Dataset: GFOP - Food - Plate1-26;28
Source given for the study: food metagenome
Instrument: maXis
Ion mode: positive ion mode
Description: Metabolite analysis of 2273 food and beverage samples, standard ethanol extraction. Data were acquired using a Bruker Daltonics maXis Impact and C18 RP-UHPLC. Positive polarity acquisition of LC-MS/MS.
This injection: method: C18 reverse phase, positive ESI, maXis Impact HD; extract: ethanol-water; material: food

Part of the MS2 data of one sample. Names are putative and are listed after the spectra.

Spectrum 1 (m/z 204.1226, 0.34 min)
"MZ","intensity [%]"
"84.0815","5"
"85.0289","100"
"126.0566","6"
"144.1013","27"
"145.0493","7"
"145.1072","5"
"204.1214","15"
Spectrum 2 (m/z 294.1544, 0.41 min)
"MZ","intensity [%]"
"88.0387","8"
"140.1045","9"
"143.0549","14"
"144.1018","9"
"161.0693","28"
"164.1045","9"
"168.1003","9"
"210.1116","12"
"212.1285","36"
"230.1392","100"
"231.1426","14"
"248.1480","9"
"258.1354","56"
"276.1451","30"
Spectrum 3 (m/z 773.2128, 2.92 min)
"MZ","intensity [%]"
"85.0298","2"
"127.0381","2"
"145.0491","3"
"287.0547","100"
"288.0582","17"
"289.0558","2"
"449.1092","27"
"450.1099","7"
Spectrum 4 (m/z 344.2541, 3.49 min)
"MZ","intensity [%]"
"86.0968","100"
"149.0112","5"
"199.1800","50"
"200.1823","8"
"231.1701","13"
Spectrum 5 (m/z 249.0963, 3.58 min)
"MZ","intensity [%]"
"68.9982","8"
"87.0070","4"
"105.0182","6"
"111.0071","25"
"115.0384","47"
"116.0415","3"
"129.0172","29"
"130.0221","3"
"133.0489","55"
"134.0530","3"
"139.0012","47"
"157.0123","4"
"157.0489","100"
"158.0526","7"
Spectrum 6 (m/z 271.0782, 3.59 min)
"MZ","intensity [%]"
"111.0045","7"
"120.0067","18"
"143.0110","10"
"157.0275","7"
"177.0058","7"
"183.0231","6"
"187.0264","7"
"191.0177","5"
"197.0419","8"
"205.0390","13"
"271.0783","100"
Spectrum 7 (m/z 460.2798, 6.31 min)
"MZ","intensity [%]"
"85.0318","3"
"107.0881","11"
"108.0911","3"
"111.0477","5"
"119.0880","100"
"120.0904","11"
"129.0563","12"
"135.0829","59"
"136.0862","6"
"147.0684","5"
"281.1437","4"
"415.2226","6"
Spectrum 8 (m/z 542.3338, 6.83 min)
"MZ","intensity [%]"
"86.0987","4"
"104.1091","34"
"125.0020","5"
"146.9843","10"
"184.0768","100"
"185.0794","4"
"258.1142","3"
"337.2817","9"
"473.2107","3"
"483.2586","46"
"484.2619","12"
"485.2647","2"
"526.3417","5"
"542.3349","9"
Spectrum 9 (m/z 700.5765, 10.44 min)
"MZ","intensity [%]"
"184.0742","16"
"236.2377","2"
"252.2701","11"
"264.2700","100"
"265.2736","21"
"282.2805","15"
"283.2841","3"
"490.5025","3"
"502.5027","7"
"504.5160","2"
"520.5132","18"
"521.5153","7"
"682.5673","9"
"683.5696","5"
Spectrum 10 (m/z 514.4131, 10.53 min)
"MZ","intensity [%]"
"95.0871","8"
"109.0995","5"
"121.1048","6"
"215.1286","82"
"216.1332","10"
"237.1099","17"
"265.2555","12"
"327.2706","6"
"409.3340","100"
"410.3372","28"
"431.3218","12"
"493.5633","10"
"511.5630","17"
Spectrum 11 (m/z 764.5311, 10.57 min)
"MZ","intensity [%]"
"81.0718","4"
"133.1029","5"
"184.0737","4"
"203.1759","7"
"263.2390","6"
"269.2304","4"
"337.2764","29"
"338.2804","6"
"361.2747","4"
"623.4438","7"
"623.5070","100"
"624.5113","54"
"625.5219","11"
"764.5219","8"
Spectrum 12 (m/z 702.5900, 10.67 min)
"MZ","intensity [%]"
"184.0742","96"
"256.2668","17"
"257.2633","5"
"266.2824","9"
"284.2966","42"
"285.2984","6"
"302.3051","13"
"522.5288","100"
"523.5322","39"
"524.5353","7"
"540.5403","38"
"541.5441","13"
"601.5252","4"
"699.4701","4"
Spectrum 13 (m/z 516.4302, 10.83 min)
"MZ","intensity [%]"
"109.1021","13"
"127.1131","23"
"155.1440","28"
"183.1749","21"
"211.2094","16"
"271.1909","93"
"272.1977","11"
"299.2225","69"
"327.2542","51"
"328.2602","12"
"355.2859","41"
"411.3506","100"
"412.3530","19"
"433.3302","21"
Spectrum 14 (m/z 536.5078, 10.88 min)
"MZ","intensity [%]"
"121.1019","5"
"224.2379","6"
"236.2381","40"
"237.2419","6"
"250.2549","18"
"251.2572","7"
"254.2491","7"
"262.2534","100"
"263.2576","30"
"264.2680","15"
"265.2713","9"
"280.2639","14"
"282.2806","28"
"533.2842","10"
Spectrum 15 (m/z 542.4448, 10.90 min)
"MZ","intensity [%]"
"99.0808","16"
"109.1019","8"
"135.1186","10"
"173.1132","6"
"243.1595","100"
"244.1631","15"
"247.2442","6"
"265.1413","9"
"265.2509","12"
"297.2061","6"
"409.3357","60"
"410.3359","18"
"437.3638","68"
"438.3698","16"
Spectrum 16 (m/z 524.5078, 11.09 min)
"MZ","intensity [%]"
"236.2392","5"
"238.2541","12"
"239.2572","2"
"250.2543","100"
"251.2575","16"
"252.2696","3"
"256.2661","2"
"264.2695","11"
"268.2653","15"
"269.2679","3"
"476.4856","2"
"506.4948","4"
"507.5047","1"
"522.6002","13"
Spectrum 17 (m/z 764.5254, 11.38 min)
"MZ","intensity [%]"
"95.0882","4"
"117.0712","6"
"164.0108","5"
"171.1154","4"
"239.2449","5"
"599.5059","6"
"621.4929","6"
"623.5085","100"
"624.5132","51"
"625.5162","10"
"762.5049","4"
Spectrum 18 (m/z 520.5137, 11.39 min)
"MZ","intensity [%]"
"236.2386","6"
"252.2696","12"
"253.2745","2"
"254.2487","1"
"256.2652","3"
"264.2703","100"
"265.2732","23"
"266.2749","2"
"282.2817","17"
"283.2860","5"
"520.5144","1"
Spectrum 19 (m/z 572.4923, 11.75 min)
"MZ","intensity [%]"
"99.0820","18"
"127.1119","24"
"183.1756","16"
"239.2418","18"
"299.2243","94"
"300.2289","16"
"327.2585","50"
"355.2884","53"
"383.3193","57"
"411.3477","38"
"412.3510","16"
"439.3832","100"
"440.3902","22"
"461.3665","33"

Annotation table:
1 (204.1226): Ion formula C9H18NO4+; adduct and structure open.
Peak formulas, by exact mass: 84.0815 C5H10N+; 85.0289 C4H5O2+; 144.1013 C7H14NO2+ loss of C2H4O2; 145.0493 C6H9O4+ loss of C3H9N; 204.1214 C9H18NO4+ precursor
2 (294.1544): Likely formula C12H23NO7 ([M+H]+, ion C12H24NO7+). Likely class: Carboxylic acids and derivatives.
Structure candidates for C12H23NO7 [M+H]+, most likely first: CC(C)CC(NC(C=O)C(O)C(O)C(O)CO)C(=O)O (6%); CC(C)CC(NCC(=O)C(O)C(O)C(O)CO)C(=O)O (5%); not listed (89%)
Peak formulas, by exact mass: 88.0387 C3H6NO2+; 144.1018 C7H14NO2+; 168.1003 C9H14NO2+; 210.1116 C11H16NO3+ loss of CH8O4; 212.1285 C11H18NO3+ loss of CH6O4; 230.1392 C11H20NO4+ loss of CH2O2 + H2O; 248.1480 C11H22NO5+ loss of CH2O2; 258.1354 C12H20NO5+ loss of 2 H2O; 276.1451 C12H22NO6+ loss of H2O
3 (773.2128): Ion formula C33H41O21+; adduct and structure open. Likely class: Flavonoids.
Peak formulas, by exact mass: 287.0547 C15H11O6+; 449.1092 C21H21O11+
4 (344.2541): Ion formula C17H34N3O4+; adduct and structure open.
Structure candidates for C17H33N3O4 [M+H]+, most likely first: Leu-Leu-Val, CC(C)CC(N)C(=O)NC(CC(C)C)C(=O)NC(C(=O)O)C(C)C (30%); Ile-Ile-Val, CCC(C)C(N)C(=O)NC(C(=O)NC(C(=O)O)C(C)C)C(C)CC (12%); Ile-Leu-Val, CCC(C)C(N)C(=O)NC(CC(C)C)C(=O)NC(C(=O)O)C(C)C (8%); Leu-Ile-Val, CCC(C)C(NC(=O)C(N)CC(C)C)C(=O)NC(C(=O)O)C(C)C (5%); not listed (45%)
Peak formulas, by exact mass: 86.0968 C5H12N+; 199.1800 C11H23N2O+; 231.1701 C11H23N2O3+
5 (249.0963): Likely formula C10H16O7 ([M+H]+, ion C10H17O7+).
Structure candidates for C10H16O7 [M+H]+, most likely first: 5-ethoxy-3-ethoxycarbonyl-3-hydroxy-5-oxopentanoic acid, CCOC(=O)CC(O)(CC(=O)O)C(=O)OCC (18%); CCOC(=O)CC(O)(CC(=O)OCC)C(=O)O (12%); 2-ethoxy-2-(2-ethoxy-2-oxoethyl)butanedioic acid, CCOC(=O)CC(CC(=O)O)(OCC)C(=O)O (3%); not listed (67%)
Peak formulas, by exact mass: 68.9982 C3HO2+; 87.0070 C3H3O3+; 105.0182 C3H5O4+; 111.0071 C5H3O3+; 115.0384 C5H7O3+; 129.0172 C5H5O4+; 133.0489 C5H9O4+; 157.0489 C7H9O4+ loss of C3H8O3
6 (271.0782): Likely formula C10H16O7 ([M+Na]+, ion C10H16NaO7+). Likely class: Carboxylic acids and derivatives. This ion alone may not settle the call.
Peak formulas, by exact mass: 111.0045 C3H4NaO3+; 197.0419 C7H10NaO5+ loss of C3H6O2; 271.0783 C10H16NaO7+ precursor
7 (460.2798): Unknown.
8 (542.3338): Unassigned.
9 (700.5765): C40H77NO8, [M+H]+: HexCer 18:1;O2/16:0 or an isomer (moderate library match).
Peak formulas, by exact mass: 252.2701 C17H34N+; 264.2700 C18H34N+; 282.2805 C18H36NO+; 682.5673 C40H76NO7+ loss of H2O
10 (514.4131): Ion formula C29H56NO6+; adduct and structure open. Likely class: Glycerolipids.
Peak formulas, by exact mass: 109.0995 C8H13+; 215.1286 C11H19O4+; 237.1099 C13H17O4+
11 (764.5311): Likely formula C43H74NO8P ([M+H]+, ion C43H75NO8P+). Likely class: Glycerophospholipids.
Peak formulas, by exact mass: 263.2390 C18H31O+; 361.2747 C23H37O3+; 623.4438 C36H64O6P+; 623.5070 C41H67O4+; 624.5113 C37H71NO4P+; 625.5219 C41H69O4+; 764.5219 C43H75NO8P+ precursor
12 (702.5900): Ion C40H80NO8+; neutral C40H79NO8, RDBE 2; structure open.
Peak formulas, by exact mass: 184.0742 C12H10NO+; 266.2824 C18H36N+; 284.2966 C18H38NO+; 302.3051 C18H40NO2+; 522.5288 C34H68NO2+
13 (516.4302): Ion formula C29H58NO6+; adduct and structure open. Likely class: Glycerolipids.
Peak formulas, by exact mass: 109.1021 C8H13+; 155.1440 C10H19O+; 183.1749 C12H23O+; 271.1909 C15H27O4+; 299.2225 C17H31O4+; 327.2542 C19H35O4+; 355.2859 C21H39O4+
14 (536.5078): Likely formula C34H65NO3 ([M+H]+, ion C34H66NO3+).
Peak formulas, by exact mass: 121.1019 C9H13+; 224.2379 C15H30N+; 236.2381 C16H30N+; 250.2549 C17H32N+; 254.2491 C16H32NO+; 262.2534 C18H32N+; 264.2680 C18H34N+; 280.2639 C18H34NO+; 282.2806 C18H36NO+
15 (542.4448): Ion formula C31H60NO6+; adduct and structure open.
Peak formulas, by exact mass: 99.0808 C6H11O+; 109.1019 C8H13+; 243.1595 C13H23O4+; 265.1413 C15H21O4+; 265.2509 C18H33O+; 297.2061 C17H29O4+; 437.3638 C27H49O4+
16 (524.5078): Likely formula C33H65NO3 ([M+H]+, ion C33H66NO3+). Likely class: Sphingolipids.
Peak formulas, by exact mass: 236.2392 C16H30N+; 238.2541 C16H32N+; 250.2543 C17H32N+; 264.2695 C18H34N+; 268.2653 C17H34NO+
17 (764.5254): Lipid: PE 38:6 (C43H74NO8P, [M+H]+).
Peak formulas, by exact mass: 117.0712 C9H9+; 164.0108 C4H7NO4P+; 171.1154 C13H15+; 599.5059 C39H67O4+
18 (520.5137): Lipid Cer 18:1;O2/16:0 (C34H67NO3, [M+H-H2O]+), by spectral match.
Peak formulas, by exact mass: 252.2696 C17H34N+; 256.2652 C16H34NO+; 264.2703 C18H34N+
19 (572.4923): Ion formula C33H66NO6+; adduct and structure open. Likely class: Glycerolipids.
Peak formulas, by exact mass: 127.1119 C8H15O+; 183.1756 C12H23O+; 411.3477 C25H47O4+; 440.3902 C30H50NO+
